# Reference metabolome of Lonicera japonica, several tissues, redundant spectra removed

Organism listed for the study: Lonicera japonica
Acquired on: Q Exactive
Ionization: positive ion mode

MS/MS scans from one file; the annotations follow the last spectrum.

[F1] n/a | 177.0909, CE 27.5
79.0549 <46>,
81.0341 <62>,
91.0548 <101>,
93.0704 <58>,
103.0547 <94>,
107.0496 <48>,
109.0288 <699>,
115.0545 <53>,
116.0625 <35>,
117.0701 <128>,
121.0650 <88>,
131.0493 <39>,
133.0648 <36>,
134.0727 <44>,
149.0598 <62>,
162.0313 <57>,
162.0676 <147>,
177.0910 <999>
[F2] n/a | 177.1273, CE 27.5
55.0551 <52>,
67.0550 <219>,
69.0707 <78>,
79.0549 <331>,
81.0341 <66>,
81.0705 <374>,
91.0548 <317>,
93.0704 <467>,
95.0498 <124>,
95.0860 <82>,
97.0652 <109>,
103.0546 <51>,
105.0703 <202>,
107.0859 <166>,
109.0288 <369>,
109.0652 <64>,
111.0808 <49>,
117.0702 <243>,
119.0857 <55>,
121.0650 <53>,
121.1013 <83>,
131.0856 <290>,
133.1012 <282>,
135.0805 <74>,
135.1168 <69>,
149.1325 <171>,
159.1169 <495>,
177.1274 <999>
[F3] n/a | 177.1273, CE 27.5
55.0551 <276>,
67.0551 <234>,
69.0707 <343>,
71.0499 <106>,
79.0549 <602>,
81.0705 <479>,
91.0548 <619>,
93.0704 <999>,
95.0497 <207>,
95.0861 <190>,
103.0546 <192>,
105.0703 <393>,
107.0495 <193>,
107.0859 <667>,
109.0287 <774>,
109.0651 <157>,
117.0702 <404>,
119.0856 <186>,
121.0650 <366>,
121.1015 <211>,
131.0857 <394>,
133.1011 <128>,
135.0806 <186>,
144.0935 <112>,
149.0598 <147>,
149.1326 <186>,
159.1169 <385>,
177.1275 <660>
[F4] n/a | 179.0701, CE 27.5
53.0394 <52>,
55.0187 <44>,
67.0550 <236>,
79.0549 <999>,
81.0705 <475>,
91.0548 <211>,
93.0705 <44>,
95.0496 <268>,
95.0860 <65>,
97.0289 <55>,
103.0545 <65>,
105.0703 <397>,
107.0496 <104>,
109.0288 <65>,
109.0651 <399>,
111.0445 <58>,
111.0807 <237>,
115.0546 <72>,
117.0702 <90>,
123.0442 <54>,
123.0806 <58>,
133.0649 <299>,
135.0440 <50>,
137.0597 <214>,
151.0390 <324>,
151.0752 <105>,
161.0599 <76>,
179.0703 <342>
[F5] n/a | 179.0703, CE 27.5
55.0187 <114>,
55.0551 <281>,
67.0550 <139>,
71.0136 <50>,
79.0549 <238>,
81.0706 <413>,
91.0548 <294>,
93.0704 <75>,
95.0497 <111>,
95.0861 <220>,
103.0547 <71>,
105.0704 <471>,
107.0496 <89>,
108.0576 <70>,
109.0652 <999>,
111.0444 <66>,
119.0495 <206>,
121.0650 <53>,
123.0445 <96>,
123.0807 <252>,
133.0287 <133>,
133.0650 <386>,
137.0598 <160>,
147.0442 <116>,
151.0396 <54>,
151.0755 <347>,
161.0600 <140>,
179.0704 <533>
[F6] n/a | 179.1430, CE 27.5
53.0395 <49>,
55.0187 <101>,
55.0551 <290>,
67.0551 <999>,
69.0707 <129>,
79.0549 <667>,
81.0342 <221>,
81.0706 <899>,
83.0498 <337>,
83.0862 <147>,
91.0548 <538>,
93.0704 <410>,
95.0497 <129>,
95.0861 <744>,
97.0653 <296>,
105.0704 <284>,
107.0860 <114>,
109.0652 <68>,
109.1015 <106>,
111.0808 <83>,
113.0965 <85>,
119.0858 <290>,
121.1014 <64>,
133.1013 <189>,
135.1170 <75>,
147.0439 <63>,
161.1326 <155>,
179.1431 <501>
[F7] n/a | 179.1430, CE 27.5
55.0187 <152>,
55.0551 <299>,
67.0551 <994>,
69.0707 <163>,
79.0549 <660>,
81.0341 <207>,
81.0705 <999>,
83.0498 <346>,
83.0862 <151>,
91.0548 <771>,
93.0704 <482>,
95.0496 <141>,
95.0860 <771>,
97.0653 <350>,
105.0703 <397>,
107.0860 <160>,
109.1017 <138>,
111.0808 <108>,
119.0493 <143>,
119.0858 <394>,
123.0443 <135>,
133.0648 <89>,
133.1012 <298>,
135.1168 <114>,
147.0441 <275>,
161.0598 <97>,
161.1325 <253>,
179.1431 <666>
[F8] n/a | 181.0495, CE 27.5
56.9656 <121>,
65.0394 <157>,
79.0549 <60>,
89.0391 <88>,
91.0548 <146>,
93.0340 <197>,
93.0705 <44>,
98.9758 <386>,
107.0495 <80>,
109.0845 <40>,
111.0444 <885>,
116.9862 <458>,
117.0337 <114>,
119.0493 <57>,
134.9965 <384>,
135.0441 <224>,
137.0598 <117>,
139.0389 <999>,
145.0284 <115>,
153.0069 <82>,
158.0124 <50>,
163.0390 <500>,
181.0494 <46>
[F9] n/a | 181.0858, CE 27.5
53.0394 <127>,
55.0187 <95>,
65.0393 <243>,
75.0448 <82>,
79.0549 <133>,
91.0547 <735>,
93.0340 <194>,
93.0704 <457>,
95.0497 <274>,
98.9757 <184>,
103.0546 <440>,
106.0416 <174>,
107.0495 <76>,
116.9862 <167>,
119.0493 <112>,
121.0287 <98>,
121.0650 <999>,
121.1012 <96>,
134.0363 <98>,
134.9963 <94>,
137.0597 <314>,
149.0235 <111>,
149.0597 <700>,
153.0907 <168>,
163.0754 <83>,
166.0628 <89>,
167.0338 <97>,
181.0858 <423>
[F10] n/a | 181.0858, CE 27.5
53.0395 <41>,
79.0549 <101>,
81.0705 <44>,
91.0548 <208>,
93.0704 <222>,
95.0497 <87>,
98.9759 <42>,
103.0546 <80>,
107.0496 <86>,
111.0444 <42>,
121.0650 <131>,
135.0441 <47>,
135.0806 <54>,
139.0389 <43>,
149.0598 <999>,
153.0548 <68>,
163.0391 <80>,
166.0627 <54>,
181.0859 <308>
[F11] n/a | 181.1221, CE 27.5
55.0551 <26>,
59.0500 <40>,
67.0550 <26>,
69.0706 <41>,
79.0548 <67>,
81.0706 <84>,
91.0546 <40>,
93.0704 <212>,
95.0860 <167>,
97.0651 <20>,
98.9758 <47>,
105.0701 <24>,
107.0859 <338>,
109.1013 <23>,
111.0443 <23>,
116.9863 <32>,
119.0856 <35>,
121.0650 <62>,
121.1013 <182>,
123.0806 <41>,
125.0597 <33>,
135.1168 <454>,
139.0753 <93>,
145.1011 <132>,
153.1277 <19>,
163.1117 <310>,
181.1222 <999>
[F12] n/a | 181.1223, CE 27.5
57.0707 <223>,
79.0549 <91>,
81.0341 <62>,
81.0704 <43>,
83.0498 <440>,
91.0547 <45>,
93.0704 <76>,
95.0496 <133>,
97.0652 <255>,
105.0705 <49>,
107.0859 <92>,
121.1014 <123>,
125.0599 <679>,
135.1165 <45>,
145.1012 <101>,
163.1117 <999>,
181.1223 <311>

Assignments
F1 (177.0909): Ion formula C11H13O2+; adduct and structure open.
Peak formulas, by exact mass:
  79.0549 C6H7+ (C5H6O2 lost)
  81.0341 C5H5O+ (C6H8O lost)
  91.0548 C7H7+ (C4H6O2 lost)
  93.0704 C7H9+ (C4H4O2 lost)
  103.0547 C8H7+ (C3H6O2 lost)
  107.0496 C7H7O+ (C4H6O lost)
  109.0288 C6H5O2+ (C5H8 lost)
  115.0545 C9H7+ (C2H6O2 lost)
  117.0701 C9H9+ (C2H4O2 lost)
  121.0650 C8H9O+ (C3H4O lost)
  131.0493 C9H7O+ (C2H6O lost)
  133.0648 C9H9O+ (C2H4O lost)
  149.0598 C9H9O2+ (C2H4 lost)
  162.0676 C10H10O2+•
  177.0910 C11H13O2+ (precursor)
F2 (177.1273): Ion formula C12H17O+; adduct and structure open.
Peak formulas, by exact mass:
  55.0551 C4H7+
  67.0550 C5H7+
  69.0707 C5H9+
  79.0549 C6H7+ (C6H10O lost)
  81.0341 C5H5O+ (C7H12 lost)
  81.0705 C6H9+ (C6H8O lost)
  91.0548 C7H7+ (C5H10O lost)
  93.0704 C7H9+ (C5H8O lost)
  95.0498 C6H7O+ (C6H10 lost)
  95.0860 C7H11+ (C5H6O lost)
  97.0652 C6H9O+ (C6H8 lost)
  103.0546 C8H7+ (C4H10O lost)
  105.0703 C8H9+ (C4H8O lost)
  107.0859 C8H11+ (C4H6O lost)
  109.0652 C7H9O+ (C5H8 lost)
  111.0808 C7H11O+ (C5H6 lost)
  117.0702 C9H9+ (C3H8O lost)
  119.0857 C9H11+ (C3H6O lost)
  121.0650 C8H9O+ (C4H8 lost)
  121.1013 C9H13+ (C3H4O lost)
  131.0856 C10H11+ (C2H6O lost)
  133.1012 C10H13+ (C2H4O lost)
  135.0805 C9H11O+ (C3H6 lost)
  135.1168 C10H15+ (C2H2O lost)
  149.1325 C11H17+ (CO lost)
  159.1169 C12H15+ (H2O lost)
  177.1274 C12H17O+ (precursor)
F3 (177.1273): Ion formula C12H17O+; adduct and structure open. Estimated probability 1.00.
Peak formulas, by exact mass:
  55.0551 C4H7+
  67.0551 C5H7+
  69.0707 C5H9+
  71.0499 C4H7O+
  79.0549 C6H7+ (C6H10O lost)
  81.0705 C6H9+ (C6H8O lost)
  91.0548 C7H7+ (C5H10O lost)
  93.0704 C7H9+ (C5H8O lost)
  95.0497 C6H7O+ (C6H10 lost)
  95.0861 C7H11+ (C5H6O lost)
  103.0546 C8H7+ (C4H10O lost)
  105.0703 C8H9+ (C4H8O lost)
  107.0495 C7H7O+ (C5H10 lost)
  107.0859 C8H11+ (C4H6O lost)
  109.0651 C7H9O+ (C5H8 lost)
  117.0702 C9H9+ (C3H8O lost)
  119.0856 C9H11+ (C3H6O lost)
  121.0650 C8H9O+ (C4H8 lost)
  121.1015 C9H13+ (C3H4O lost)
  131.0857 C10H11+ (C2H6O lost)
  133.1011 C10H13+ (C2H4O lost)
  135.0806 C9H11O+ (C3H6 lost)
  144.0935 C11H12+•
  149.1326 C11H17+ (CO lost)
  159.1169 C12H15+ (H2O lost)
  177.1275 C12H17O+ (precursor)
F4 (179.0701): Ion formula C10H11O3+; adduct and structure open.
Peak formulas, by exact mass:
  53.0394 C4H5+
  55.0187 C3H3O+
  67.0550 C5H7+
  79.0549 C6H7+
  81.0705 C6H9+ (C4H2O3 lost)
  91.0548 C7H7+ (C3H4O3 lost)
  93.0705 C7H9+ (C3H2O3 lost)
  95.0496 C6H7O+ (C4H4O2 lost)
  95.0860 C7H11+ (C3O3 lost)
  97.0289 C5H5O2+ (C5H6O lost)
  103.0545 C8H7+ (C2H4O3 lost)
  105.0703 C8H9+ (C2H2O3 lost)
  107.0496 C7H7O+ (C3H4O2 lost)
  109.0288 C6H5O2+ (C4H6O lost)
  109.0651 C7H9O+ (C3H2O2 lost)
  111.0445 C6H7O2+ (C4H4O lost)
  115.0546 C9H7+ (CH2O2 + H2O lost)
  117.0702 C9H9+ (CH2O3 lost)
  123.0442 C7H7O2+ (C3H4O lost)
  123.0806 C8H11O+ (C2O2 lost)
  133.0649 C9H9O+ (CH2O2 lost)
  135.0440 C8H7O2+ (C2H4O lost)
  137.0597 C8H9O2+ (C2H2O lost)
  151.0390 C8H7O3+ (C2H4 lost)
  151.0752 C9H11O2+ (CO lost)
  161.0599 C10H9O2+ (H2O lost)
  179.0703 C10H11O3+ (precursor)
F5 (179.0703): Ion formula C10H11O3+; adduct and structure open. Estimated probability 1.00.
Peak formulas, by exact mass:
  55.0187 C3H3O+
  55.0551 C4H7+
  67.0550 C5H7+
  71.0136 C3H3O2+
  79.0549 C6H7+
  81.0706 C6H9+ (C4H2O3 lost)
  91.0548 C7H7+ (C3H4O3 lost)
  93.0704 C7H9+ (C3H2O3 lost)
  95.0497 C6H7O+ (C4H4O2 lost)
  95.0861 C7H11+ (C3O3 lost)
  103.0547 C8H7+ (C2H4O3 lost)
  105.0704 C8H9+ (C2H2O3 lost)
  107.0496 C7H7O+ (C3H4O2 lost)
  109.0652 C7H9O+ (C3H2O2 lost)
  111.0444 C6H7O2+ (C4H4O lost)
  119.0495 C8H7O+ (C2H4O2 lost)
  121.0650 C8H9O+ (C2H2O2 lost)
  123.0445 C7H7O2+ (C3H4O lost)
  123.0807 C8H11O+ (C2O2 lost)
  133.0287 C8H5O2+ (C2H6O lost)
  133.0650 C9H9O+ (CH2O2 lost)
  137.0598 C8H9O2+ (C2H2O lost)
  147.0442 C9H7O2+ (CH4O lost)
  151.0396 C8H7O3+ (C2H4 lost)
  151.0755 C9H11O2+ (CO lost)
  161.0600 C10H9O2+ (H2O lost)
  179.0704 C10H11O3+ (precursor)
F6 (179.1430): Ion formula C12H19O+; adduct and structure open. Estimated probability 1.00.
Peak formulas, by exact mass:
  53.0395 C4H5+
  55.0187 C3H3O+
  55.0551 C4H7+
  67.0551 C5H7+
  69.0707 C5H9+
  79.0549 C6H7+
  81.0342 C5H5O+ (C7H14 lost)
  81.0706 C6H9+ (C6H10O lost)
  83.0498 C5H7O+ (C7H12 lost)
  83.0862 C6H11+ (C6H8O lost)
  91.0548 C7H7+ (C5H12O lost)
  93.0704 C7H9+ (C5H10O lost)
  95.0497 C6H7O+ (C6H12 lost)
  95.0861 C7H11+ (C5H8O lost)
  97.0653 C6H9O+ (C6H10 lost)
  105.0704 C8H9+ (C4H10O lost)
  107.0860 C8H11+ (C4H8O lost)
  109.0652 C7H9O+ (C5H10 lost)
  109.1015 C8H13+ (C4H6O lost)
  111.0808 C7H11O+ (C5H8 lost)
  113.0965 C7H13O+ (C5H6 lost)
  119.0858 C9H11+ (C3H8O lost)
  121.1014 C9H13+ (C3H6O lost)
  133.1013 C10H13+ (C2H6O lost)
  135.1170 C10H15+ (C2H4O lost)
  161.1326 C12H17+ (H2O lost)
  179.1431 C12H19O+ (precursor)
F7 (179.1430): Ion formula C12H19O+; adduct and structure open.
Peak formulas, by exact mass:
  55.0187 C3H3O+
  55.0551 C4H7+
  67.0551 C5H7+
  69.0707 C5H9+
  79.0549 C6H7+
  81.0341 C5H5O+ (C7H14 lost)
  81.0705 C6H9+ (C6H10O lost)
  83.0498 C5H7O+ (C7H12 lost)
  83.0862 C6H11+ (C6H8O lost)
  91.0548 C7H7+ (C5H12O lost)
  93.0704 C7H9+ (C5H10O lost)
  95.0496 C6H7O+ (C6H12 lost)
  95.0860 C7H11+ (C5H8O lost)
  97.0653 C6H9O+ (C6H10 lost)
  105.0703 C8H9+ (C4H10O lost)
  107.0860 C8H11+ (C4H8O lost)
  109.1017 C8H13+ (C4H6O lost)
  111.0808 C7H11O+ (C5H8 lost)
  119.0858 C9H11+ (C3H8O lost)
  133.1012 C10H13+ (C2H6O lost)
  135.1168 C10H15+ (C2H4O lost)
  161.1325 C12H17+ (H2O lost)
  179.1431 C12H19O+ (precursor)
F8 (181.0495): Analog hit: 3,4-Dihydroxymandelic acid | O=C(O)C(O)c1ccc(O)c(O)c1 | [M+H-H2O]+ | delta +14.0157 | +CH2. 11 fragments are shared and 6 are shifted. Ion formula C9H9O4+. The formula is firmer than the structure.
Peak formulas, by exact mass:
  65.0394 C5H5+
  79.0549 C6H7+
  93.0340 C6H5O+ (C3H4O3 lost)
  93.0705 C7H9+ (C2O4 lost)
  107.0495 C7H7O+ (C2H2O3 lost)
  111.0444 C6H7O2+ (C3H2O2 lost)
  119.0493 C8H7O+ (CH2O3 lost)
  135.0441 C8H7O2+ (CH2O2 lost)
  139.0389 C7H7O3+ (C2H2O lost)
  163.0390 C9H7O3+ (H2O lost)
  181.0494 C9H9O4+ (precursor)
F9 (181.0858): Ion formula C10H13O3+; adduct and structure open.
Peak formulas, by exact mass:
  53.0394 C4H5+
  55.0187 C3H3O+
  65.0393 C5H5+
  75.0448 C3H7O2+
  79.0549 C6H7+
  91.0547 C7H7+ (C3H6O3 lost)
  93.0340 C6H5O+ (C4H8O2 lost)
  93.0704 C7H9+ (C3H4O3 lost)
  95.0497 C6H7O+ (C4H6O2 lost)
  103.0546 C8H7+ (C2H6O3 lost)
  106.0416 C7H6O+•
  107.0495 C7H7O+ (C3H6O2 lost)
  119.0493 C8H7O+ (C2H6O2 lost)
  121.0287 C7H5O2+ (C3H8O lost)
  121.0650 C8H9O+ (C2H4O2 lost)
  137.0597 C8H9O2+ (C2H4O lost)
  149.0597 C9H9O2+ (CH4O lost)
  153.0907 C9H13O2+ (CO lost)
  163.0754 C10H11O2+ (H2O lost)
  181.0858 C10H13O3+ (precursor)
F10 (181.0858): Ion formula C10H13O3+; adduct and structure open. Estimated probability 1.00.
Peak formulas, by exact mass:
  53.0395 C4H5+
  79.0549 C6H7+
  81.0705 C6H9+
  91.0548 C7H7+ (C3H6O3 lost)
  93.0704 C7H9+ (C3H4O3 lost)
  95.0497 C6H7O+ (C4H6O2 lost)
  103.0546 C8H7+ (C2H6O3 lost)
  107.0496 C7H7O+ (C3H6O2 lost)
  111.0444 C6H7O2+ (C4H6O lost)
  121.0650 C8H9O+ (C2H4O2 lost)
  135.0441 C8H7O2+ (C2H6O lost)
  135.0806 C9H11O+ (CH2O2 lost)
  139.0389 C7H7O3+ (C3H6 lost)
  149.0598 C9H9O2+ (CH4O lost)
  153.0548 C8H9O3+ (C2H4 lost)
  181.0859 C10H13O3+ (precursor)
F11 (181.1221): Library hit: Dihydroactinidiolide; C11H16O2; [M+H]+; CC1(C)CCCC2(C)OC(=O)C=C12.
Peak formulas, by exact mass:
  55.0551 C4H7+
  59.0500 C3H7O+
  67.0550 C5H7+
  69.0706 C5H9+
  79.0548 C6H7+
  81.0706 C6H9+
  91.0546 C7H7+ (C4H10O2 lost)
  93.0704 C7H9+ (C4H8O2 lost)
  95.0860 C7H11+ (C4H6O2 lost)
  97.0651 C6H9O+ (C5H8O lost)
  105.0701 C8H9+ (C3H8O2 lost)
  107.0859 C8H11+ (C3H6O2 lost)
  109.1013 C8H13+ (C3H4O2 lost)
  111.0443 C6H7O2+ (C5H10 lost)
  119.0856 C9H11+ (C2H6O2 lost)
  121.0650 C8H9O+ (C3H8O lost)
  121.1013 C9H13+ (C2H4O2 lost)
  123.0806 C8H11O+ (C3H6O lost)
  125.0597 C7H9O2+ (C4H8 lost)
  135.1168 C10H15+ (CH2O2 lost)
  139.0753 C8H11O2+ (C3H6 lost)
  145.1011 C11H13+ (2 H2O lost)
  153.1277 C10H17O+ (CO lost)
  163.1117 C11H15O+ (H2O lost)
  181.1222 C11H17O2+ (precursor)
F12 (181.1223): Ion formula C11H17O2+; adduct and structure open.
Peak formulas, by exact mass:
  57.0707 C4H9+
  79.0549 C6H7+
  81.0341 C5H5O+
  81.0704 C6H9+
  83.0498 C5H7O+ (C6H10O lost)
  91.0547 C7H7+ (C4H10O2 lost)
  93.0704 C7H9+ (C4H8O2 lost)
  95.0496 C6H7O+ (C5H10O lost)
  97.0652 C6H9O+ (C5H8O lost)
  105.0705 C8H9+ (C3H8O2 lost)
  107.0859 C8H11+ (C3H6O2 lost)
  121.1014 C9H13+ (C2H4O2 lost)
  125.0599 C7H9O2+ (C4H8 lost)
  135.1165 C10H15+ (CH2O2 lost)
  145.1012 C11H13+ (2 H2O lost)
  163.1117 C11H15O+ (H2O lost)
  181.1223 C11H17O2+ (precursor)
